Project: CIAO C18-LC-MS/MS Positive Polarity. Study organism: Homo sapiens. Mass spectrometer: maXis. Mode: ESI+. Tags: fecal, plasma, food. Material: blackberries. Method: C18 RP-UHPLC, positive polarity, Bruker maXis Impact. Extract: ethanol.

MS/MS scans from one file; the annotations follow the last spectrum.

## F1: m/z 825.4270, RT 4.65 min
    103.0389,30 (C4H7O3+)
    127.0384,83 (C6H7O3+)
    137.0586,13 (C8H9O2+)
    145.0491,100 (C6H9O4+)
    163.0597,61 (C6H11O5+)
    201.1641,17 (C15H21+)
    271.0812,15 (C12H15O7+)
    307.1031,25
    391.3003,19
    409.3096,20 (C28H41O2+)
    419.2951,20 (C29H39O2+)
    437.3042,52 (C29H41O3+)
    438.3073,20
    455.3155,73 (C29H43O4+)
    456.3182,25
    473.3258,19 (C29H45O5+)
    483.3084,25 (C30H43O5+)
    501.3212,22 (C30H45O6+)
## F2: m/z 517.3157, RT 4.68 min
    131.0860,17 (C10H11+)
    145.1018,17 (C11H13+)
    147.1174,27 (C11H15+)
    159.1162,21 (C12H15+)
    173.1322,54 (C13H17+)
    187.1484,29 (C14H19+)
    191.1436,36
    199.1467,19
    201.1634,21 (C15H21+)
    219.1379,23 (C14H19O2+)
    331.1917,31
    399.2529,63 (C25H35O4+ (C5H10O3 lost))
    400.2565,19
    407.2932,17 (C28H39O2+ (C2H6O5 lost))
    435.2914,18
    453.2985,22 (C29H41O4+ (CH2O2 + H2O lost))
    471.3100,100 (C29H43O5+ (CH2O2 lost))
    472.3146,27
## F3: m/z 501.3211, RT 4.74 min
    119.0851,45 (C9H11+)
    133.1003,40 (C10H13+)
    135.1154,37
    145.1008,34 (C11H13+)
    147.1163,65 (C11H15+)
    159.1165,40 (C12H15+)
    161.1319,37 (C12H17+)
    173.1321,48 (C13H17+)
    175.1480,53 (C13H19+)
    185.1323,47 (C14H17+)
    187.1475,100 (C14H19+)
    191.1422,37 (C13H19O+)
    199.1472,54 (C15H19+)
    201.1630,88 (C15H21+)
    203.1432,51
    205.1583,39
    213.1631,35 (C16H21+)
    437.3043,38 (C29H41O3+ (CH2O2 + H2O lost))
## F4: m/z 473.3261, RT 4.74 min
    107.0857,39 (C8H11+)
    119.0859,47 (C9H11+)
    121.1012,34 (C9H13+)
    133.0997,41
    145.0997,32
    147.1164,56 (C11H15+)
    159.1165,47 (C12H15+)
    161.1330,48 (C12H17+)
    173.1320,65 (C13H17+)
    175.1469,46 (C13H19+)
    185.1318,46 (C14H17+)
    187.1473,100 (C14H19+)
    199.1473,35 (C15H19+)
    201.1640,52 (C15H21+)
    203.1440,54
    213.1648,32
    391.3016,40
    409.3110,38
## F5: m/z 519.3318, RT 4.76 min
    119.0851,40 (C9H11+)
    161.1323,39 (C12H17+)
    173.1323,50 (C13H17+)
    175.1476,46 (C13H19+)
    185.1325,36 (C14H17+)
    187.1477,94 (C14H19+)
    199.1480,58 (C15H19+)
    201.1635,60 (C15H21+)
    203.1428,45 (C14H19O+)
    213.1635,49 (C16H21+)
    249.1486,39 (C15H21O3+)
    259.1688,39 (C17H23O2+)
    391.2991,100 (C28H39O+ (C2H8O6 lost))
    392.3030,34
    409.3097,53 (C28H41O2+ (C2H6O5 lost))
    419.2946,50 (C29H39O2+ (CH8O5 lost))
    437.3047,73 (C29H41O3+ (CH6O4 lost))
    455.3153,40 (C29H43O4+ (CH2O2 + H2O lost))
## F6: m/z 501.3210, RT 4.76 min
    107.0857,33 (C8H11+)
    119.0852,51 (C9H11+)
    133.1007,46 (C10H13+)
    145.1010,54 (C11H13+)
    147.1164,40 (C11H15+)
    159.1167,39 (C12H15+)
    161.1320,46 (C12H17+)
    173.1323,75 (C13H17+)
    175.1477,58 (C13H19+)
    185.1319,61 (C14H17+)
    187.1479,100 (C14H19+)
    199.1479,61 (C15H19+)
    201.1635,71 (C15H21+)
    203.1432,60 (C14H19O+)
    213.1628,40 (C16H21+)
    249.1492,36
    391.2995,61 (C28H39O+ (C2H6O5 lost))
    409.3097,33 (C28H41O2+ (C2H4O4 lost))
## F7: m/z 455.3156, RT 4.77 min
    107.0858,48 (C8H11+)
    119.0850,79 (C9H11+)
    121.1005,42 (C9H13+)
    133.1002,45 (C10H13+)
    145.1005,74 (C11H13+)
    147.1160,52 (C11H15+)
    157.1002,40 (C12H13+)
    159.1163,55 (C12H15+)
    161.1322,94 (C12H17+)
    173.1320,67 (C13H17+)
    175.1483,61 (C13H19+)
    185.1319,57 (C14H17+)
    187.1482,90 (C14H19+)
    199.1471,69 (C15H19+)
    201.1639,69 (C15H21+)
    213.1639,100 (C16H21+)
    391.2995,78 (C28H39O+ (CH2O2 + H2O lost))
    409.3112,68
## F8: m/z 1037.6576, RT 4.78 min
    175.1479,13 (C13H19+)
    203.1792,11 (C15H23+)
    259.1684,9 (C17H23O2+)
    391.3002,13 (C28H39O+)
    409.3102,11 (C28H41O2+)
    419.2949,15 (C29H39O2+)
    437.3047,44 (C29H41O3+)
    438.3087,13
    439.3178,8
    455.3156,100 (C29H43O4+)
    456.3198,29
    457.3303,37 (C29H45O4+)
    465.2982,9 (C30H41O4+)
    473.3264,28 (C29H45O5+)
    483.3106,29 (C30H43O5+)
    484.3130,10
    501.3216,37 (C30H45O6+)
    502.3202,10
## F9: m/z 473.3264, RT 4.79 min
    107.0855,29 (C8H11+)
    119.0850,57 (C9H11+)
    121.1008,34 (C9H13+)
    131.0859,36 (C10H11+)
    133.1007,40 (C10H13+)
    145.1006,52 (C11H13+)
    147.1161,100 (C11H15+)
    149.1323,70 (C11H17+)
    159.1168,45 (C12H15+)
    161.1319,60 (C12H17+)
    173.1325,41 (C13H17+)
    175.1474,48 (C13H19+)
    187.1479,89 (C14H19+)
    189.1633,37 (C14H21+)
    201.1632,89 (C15H21+)
    203.1431,30 (C14H19O+)
    205.1582,38 (C14H21O+)
    367.2996,32 (C26H39O+ (C3H6O4 lost))
## F10: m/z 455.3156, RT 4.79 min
    107.0853,39 (C8H11+)
    109.1008,41 (C8H13+)
    119.0850,70 (C9H11+)
    121.1001,52 (C9H13+)
    133.1013,59 (C10H13+)
    135.1166,43 (C10H15+)
    145.1004,66 (C11H13+)
    147.1167,78 (C11H15+)
    159.1166,71 (C12H15+)
    161.1319,64 (C12H17+)
    173.1320,78 (C13H17+)
    175.1478,46 (C13H19+)
    187.1477,90 (C14H19+)
    189.1633,44 (C14H21+)
    199.1474,51 (C15H19+)
    201.1632,100 (C15H21+)
    213.1635,61 (C16H21+)
    407.3320,65
## F11: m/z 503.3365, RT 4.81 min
    119.0854,68 (C9H11+)
    121.1010,33 (C9H13+)
    131.0856,32 (C10H11+)
    133.1010,56 (C10H13+)
    145.1007,60 (C11H13+)
    147.1165,71 (C11H15+)
    159.1161,58 (C12H15+)
    161.1323,37 (C12H17+)
    173.1324,57 (C13H17+)
    175.1478,67 (C13H19+)
    185.1322,46 (C14H17+)
    187.1478,100 (C14H19+)
    191.1427,38 (C13H19O+)
    199.1482,65 (C15H19+)
    201.1630,81 (C15H21+)
    203.1427,64 (C14H19O+)
    403.2977,34 (C29H39O+ (CH8O5 lost))
    421.3100,50 (C29H41O2+ (CH6O4 lost))
## F12: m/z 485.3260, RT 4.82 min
    107.0859,33 (C8H11+)
    119.0854,70 (C9H11+)
    133.1003,34 (C10H13+)
    145.1007,55 (C11H13+)
    147.1167,70 (C11H15+)
    159.1162,57 (C12H15+)
    161.1326,29 (C12H17+)
    163.1110,27
    173.1331,52
    175.1480,69 (C13H19+)
    185.1336,31
    187.1486,67 (C14H19+)
    189.1633,82 (C14H21+)
    191.1423,35
    199.1482,47 (C15H19+)
    201.1634,100 (C15H21+)
    205.1595,58
    407.3311,27
## F13: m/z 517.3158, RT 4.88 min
    107.0850,36 (C8H11+)
    119.0839,27
    133.1006,28 (C10H13+)
    145.1007,31 (C11H13+)
    147.1176,31
    159.1161,27 (C12H15+)
    171.1178,24
    173.1327,46 (C13H17+)
    175.1475,25 (C13H19+)
    185.1305,37
    187.1502,32
    199.1475,35 (C15H19+)
    331.1895,33 (C20H27O4+ (C10H18O3 lost))
    399.2542,73
    407.2933,30 (C28H39O2+ (C2H6O5 lost))
    453.3015,45
    471.3105,100 (C29H43O5+ (CH2O2 lost))
    472.3126,35
## F14: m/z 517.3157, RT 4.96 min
    119.0855,29 (C9H11+)
    147.1163,28 (C11H15+)
    159.1169,25 (C12H15+)
    171.1173,35 (C13H15+)
    173.1324,45 (C13H17+)
    175.1479,27 (C13H19+)
    185.1322,38 (C14H17+)
    187.1484,34 (C14H19+)
    199.1503,27
    201.1662,23
    331.1894,34 (C20H27O4+ (C10H18O3 lost))
    389.2831,29 (C28H37O+ (C2H8O6 lost))
    399.2541,72
    400.2596,25
    407.2950,27 (C28H39O2+ (C2H6O5 lost))
    453.2978,43 (C29H41O4+ (CH2O2 + H2O lost))
    471.3103,100 (C29H43O5+ (CH2O2 lost))
    472.3130,31
## F15: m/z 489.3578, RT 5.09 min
    119.0852,26 (C9H11+)
    121.1011,16 (C9H13+)
    131.0853,17 (C10H11+)
    133.1008,19 (C10H13+)
    135.1158,16 (C10H15+)
    145.1003,16 (C11H13+)
    147.1165,65 (C11H15+)
    159.1173,19 (C12H15+)
    173.1342,22
    175.1473,18 (C13H19+)
    177.1636,26 (C13H21+)
    187.1476,49 (C14H19+)
    189.1637,40 (C14H21+)
    201.1630,100 (C15H21+)
    202.1669,20
    205.1590,83 (C14H21O+)
    407.3302,28 (C29H43O+ (CH6O4 lost))
    425.3410,17 (C29H45O2+ (CH2O2 + H2O lost))
## F16: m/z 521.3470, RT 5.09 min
    119.0854,50 (C9H11+)
    147.1160,41 (C11H15+)
    159.1170,45 (C12H15+)
    161.1322,37 (C12H17+)
    173.1325,58 (C13H17+)
    175.1485,41 (C13H19+)
    185.1324,53 (C14H17+)
    187.1484,99 (C14H19+)
    199.1471,66 (C15H19+)
    201.1631,64 (C15H21+)
    203.1438,56
    205.1574,40 (C14H21O+)
    213.1646,48
    249.1494,61
    391.2992,57
    421.3096,55 (C29H41O2+ (CH8O5 lost))
    455.3143,76 (C29H43O4+ (CH6O3 lost))
    485.3266,100 (C30H45O5+ (2 H2O lost))
## F17: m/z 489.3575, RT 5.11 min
    119.0856,28 (C9H11+)
    131.0855,26 (C10H11+)
    133.1009,31 (C10H13+)
    145.1016,26 (C11H13+)
    147.1167,71 (C11H15+)
    159.1152,22
    161.1327,28 (C12H17+)
    173.1320,49 (C13H17+)
    175.1480,33 (C13H19+)
    177.1629,25 (C13H21+)
    185.1317,20 (C14H17+)
    187.1476,73 (C14H19+)
    189.1635,47 (C14H21+)
    201.1642,100 (C15H21+)
    205.1576,71 (C14H21O+)
    209.0774,24
    219.1750,25
    407.3320,39
## F18: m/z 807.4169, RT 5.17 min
    85.0285,18 (C4H5O2+)
    103.0387,37 (C4H7O3+)
    127.0381,67 (C6H7O3+)
    145.0492,100 (C6H9O4+)
    163.0596,42 (C6H11O5+)
    173.1325,19 (C13H17+)
    175.1482,28 (C13H19+)
    191.1419,15 (C13H19O+)
    201.1638,23 (C15H21+)
    307.1025,20 (C12H19O9+)
    391.3000,22 (C28H39O+)
    419.2961,32
    437.3063,50
    438.3103,21
    455.3167,77
    456.3181,21
    465.3011,17
    483.3119,35
## F19: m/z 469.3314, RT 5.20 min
    109.1011,25 (C8H13+)
    119.0853,36 (C9H11+)
    121.1002,29 (C9H13+)
    131.0848,26 (C10H11+)
    133.1009,45 (C10H13+)
    135.1171,35 (C10H15+)
    147.1160,74 (C11H15+)
    159.1164,36 (C12H15+)
    161.1323,31 (C12H17+)
    173.1315,33 (C13H17+)
    175.1489,36
    187.1478,81 (C14H19+)
    189.1636,41 (C14H21+)
    191.1793,66 (C14H23+)
    201.1634,100 (C15H21+)
    203.1796,37 (C15H23+)
    219.1735,33
    409.3471,44
## F20: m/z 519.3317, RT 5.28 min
    119.0837,44
    131.0857,43 (C10H11+)
    133.0993,41
    145.1011,33 (C11H13+)
    147.1158,45 (C11H15+)
    159.1180,49
    173.1311,59 (C13H17+)
    175.1483,32 (C13H19+)
    185.1322,60 (C14H17+)
    187.1117,63 (C13H15O+)
    187.1479,100 (C14H19+)
    199.1474,37 (C15H19+)
    201.1649,55
    203.1435,60 (C14H19O+)
    249.1470,38
    419.2924,34 (C29H39O2+ (CH8O5 lost))
    471.3100,93 (C29H43O5+ (CH4O2 lost))
    483.3103,62 (C30H43O5+ (2 H2O lost))

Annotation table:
F1 (825.4270): Ion C42H65O16+, likely [M+H]+ of C42H64O16; structure open.
F2 (517.3157): Ion C30H45O7+, likely [M+H]+ of C30H44O7; structure open.
F3 (501.3211): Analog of ilexgeninA (CC1CCC2(C(=O)O)CCC3(C)C(=CCC4C5(C)CCC(O)C(C)(C(=O)O)C5CCC43C)C2C1(C)O); mass difference -2.0157, -H2. 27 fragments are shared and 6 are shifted. Ion C30H45O6+, neutral C30H44O6. The link is tentative. May be an in-source fragment of F8.
F4 (473.3261): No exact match. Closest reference: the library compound, C=C(C)C1CCC2(C(=O)O)CCC3(C)C(CCC4C5(C)CCC(=O)C(C)(C)C5C(O)CC43C)C12 ([M+H]+ 471.3469), shifted by +1.9793 (+O -CH2). 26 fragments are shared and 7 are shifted. That gives C29H44O5 ([M+H]+). The formula is firmer than the structure. May be an in-source fragment of F8.
F5 (519.3318): Ion formula C30H47O7+; adduct and structure open. Class: Prenol lipids.
F6 (501.3210): Ion formula C30H45O6+; adduct and structure open. Class: Prenol lipids. May be an in-source fragment of F8.
F7 (455.3156): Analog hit: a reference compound | C=C(C)C1CCC2(C(=O)O)CCC3(C)C(CCC4C5(C)CCC(=O)C(C)(C)C5C(O)CC43C)C12 | [M+H]+ | delta -16.0313 | -CH4. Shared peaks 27, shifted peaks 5. Likely C29H42O4, observed as [M+H]+. Treat the relationship as a lead only.
F8 (1037.6576): Ion formula C60H93O14+; adduct and structure open.
F9 (473.3264): Ion formula C29H45O5+; adduct and structure open. Class: Prenol lipids. Possibly an in-source product of F8.
F10 (455.3156): Ion formula C29H43O4+; adduct and structure open.
F11 (503.3365): Ion C30H47O6+, likely [M+H]+ of C30H46O6; structure open. Class: Prenol lipids.
F12 (485.3260): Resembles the [M+H]+ spectrum of Bridgesigenin A (CC1(CO)CC2C3=CCC4C5(C)CCC(O)C(C)(C)C5CCC4(C)C3(C)C3CC2(CC1O)C(=O)O3, m/z 487.3418); the precursor differs by -H2. 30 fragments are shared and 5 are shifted. Ion C30H45O5+, neutral C30H44O5. The scaffold is a hypothesis.
F13 (517.3158): Ion C30H45O7+, likely [M+H]+ of C30H44O7; structure open.
F14 (517.3157): Ion C30H45O7+, likely [M+H]+ of C30H44O7; structure open.
F15 (489.3578): [M+H]+ of euscaphic acid (C30H48O5); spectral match. CC1CCC2(C(=O)O)CCC3(C)C(=CCC4C5(C)CC(O)C(O)C(C)(C)C5CCC43C)C2C1(C)O No standard was run, so an isomer is possible. Belongs to Lipids and lipid-like molecules > Prenol lipids.
F16 (521.3470): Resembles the [M+H]+ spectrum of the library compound (CC1(C)CCC2(C(=O)OC3OC(CO)C(O)C(O)C3O)CCC3(C)C(=CCC4C5(C)CC(O)C(O)C(CO)(CO)C5CCC43C)C2C1O, m/z 683.4001); the precursor differs by -C6H10O5. (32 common, 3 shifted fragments) So [M+H]+ of C30H48O7. Suggests a hexose removed. The formula is firmer than the structure.
F17 (489.3575): [M+H]+ of C30H48O5: euscaphic acid, CC1CCC2(C(=O)O)CCC3(C)C(=CCC4C5(C)CC(O)C(O)C(C)(C)C5CCC43C)C2C1(C)O, or an isomer much like it. Class: Prenol lipids.
Structure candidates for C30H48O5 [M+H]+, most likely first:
euscaphic acid, CC1CCC2(C(=O)O)CCC3(C)C(=CCC4C5(C)CC(O)C(O)C(C)(C)C5CCC43C)C2C1(C)O (49%)
arjunic acid, CC1(C)CCC2(C(=O)O)CCC3(C)C(=CCC4C5(C)CC(O)C(O)C(C)(C)C5CCC43C)C2C1O (7%)
CC(C(=O)O)C1(O)CCC2C3=CCC4C5(C)CC(O)C(O)C(C)(C)C5CCC4(C)C3(C)CCC21C (4%)
CC1(C)CCC2(C(=O)O)CCC3(C)C(=CCC4C5(C)CC(O)C(O)C(C)(C)C5CCC43C)C2(O)C1 (4%)
none of these (36%)
F18 (807.4169): Ion formula C42H63O15+; adduct and structure open.
F19 (469.3314): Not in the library, but it fragments like Bridgesigenin A (CC1(CO)CC2C3=CCC4C5(C)CCC(O)C(C)(C)C5CCC4(C)C3(C)C3CC2(CC1O)C(=O)O3) offset by -18.0106 = -H2O. (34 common, 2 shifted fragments) Ion formula C30H45O4+. The scaffold is a hypothesis.
F20 (519.3317): Ion C30H47O7+, likely [M+H]+ of C30H46O7; structure open.
